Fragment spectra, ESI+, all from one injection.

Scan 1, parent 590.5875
590.5867 100 precursor
250.2529 31 C17H32N+
572.5756 12 C39H74NO+
236.2379 10 C16H30N+
560.5779 6 C38H74NO+
268.2592 5
264.2685 3 C18H34N+
238.2572 2
254.2542 2
224.2361 1 C15H30N+
Ion formula C39H76NO2+; adduct and structure open. (p = 0.99). RT = 495 s

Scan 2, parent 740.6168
740.6150 100 precursor
339.2885 29 C21H39O3+
723.5943 29 C47H79O5+
599.5016 26 C39H67O4+
705.5824 21 C47H77O4+
577.5172 15 C37H69O4+
441.3370 14 C29H45O3+
367.3024 6 C26H39O+
610.5457 4 C45H70+•
467.3680 4
563.4688 4 C35H63O5+
365.3056 3 C23H41O3+
313.2741 3 C19H37O3+
467.3354 2
722.5997 2
282.2765 2
681.5270 2
361.2757 1 C23H37O3+
389.3074 1
423.3335 1
Fragments are those of a diacylglycerol. Mass fits DG 18:1_26:6, C47H78O5, as [M+NH4]+. RT = 493 s

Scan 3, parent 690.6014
655.5661 100 C43H75O4+
690.6014 88 precursor
673.5762 76 C43H77O5+
339.2902 36 C21H39O3+
341.3062 27 C21H41O3+
391.3209 23 C25H43O3+
389.3056 20 C25H41O3+
315.2686 8 C22H35O+
317.2839 6 C22H37O+
367.3218 5 C23H43O3+
299.2734 4 C22H35+
[M+NH4]+ of DG 40:4, C43H76O5 (rule-based lipid annotation). RT = 500 s

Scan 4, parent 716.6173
716.6158 100 precursor
699.5914 95 C45H79O5+
339.2898 67 C21H39O3+
417.3365 57 C27H45O3+
681.5805 44 C45H77O4+
343.3010 17 C24H39O+
575.5020 4 C37H67O4+
Level 3: DG 18:1_24:4 | C45H78O5 | [M+NH4]+. Chain lengths come from the fragments; sn-positions and double-bond positions are open. RT = 501 s

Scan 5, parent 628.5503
628.5520 100 precursor
355.2871 50 C21H39O4+
523.4731 29 C33H63O4+
383.3141 22 C23H43O4+
593.5442 20
341.2921 7
551.5020 6 C35H67O4+
411.3560 6
439.3916 5
340.2982 3 C24H38N+
328.2953 2
611.5406 2
Ion C37H74NO6+, likely [M+NH4]+ of C37H70O6; structure open. (p = 0.95). RT = 500 s

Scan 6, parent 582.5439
565.5185 100 C36H69O4+
519.4778 83 C34H63O3+
582.5449 31 precursor
297.2418 26 C18H33O3+
501.4661 18 C34H61O2+
265.2538 5 C18H33O+
223.2058 4 C15H27O+
Ion formula C36H72NO4+; adduct and structure open. Likely class: Fatty Acyls. (p = 0.97). RT = 500 s

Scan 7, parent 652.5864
617.5497 100 C40H73O4+
652.5870 40 precursor
339.2888 29 C21H39O3+
353.3050 28 C22H41O3+
355.3200 10 C22H43O3+
635.5569 7 C40H75O5+
337.2737 7 C21H37O3+
Lipid: DG 18:1_19:1 (C40H74O5, [M+NH4]+). Double-bond positions are not determined. RT = 498 s

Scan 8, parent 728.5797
728.5814 100 precursor
383.3153 36 C23H43O4+
455.3163 11 C29H43O4+
623.4998 8 C41H67O4+
311.2360 5 C22H31O+
651.5266 3
711.5723 3
293.2281 3 C22H29+
623.5511 2
646.5516 2
575.4944 2
427.2913 2
587.5723 2
579.5360 2 C37H71O4+
693.6162 2
313.2698 2
Ion C45H78NO6+, likely [M+NH4]+ of C45H74O6; structure open. Likely class: Glycerolipids. (p = 0.93). RT = 501 s

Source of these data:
Study design: Mice fed a 5% ethanol diet for 10 days were injected with adenovirus expressing shRNA against Bmal1 or a control shRNA (Lacz) to test how Bmal1 knockdown affects liver metabolism. Liver tissue from each group was pooled. Pooled plasma, lipid standards and pooled experiment samples served as QC and standards.
Run type: pooled QC
Method: positive mode
Title: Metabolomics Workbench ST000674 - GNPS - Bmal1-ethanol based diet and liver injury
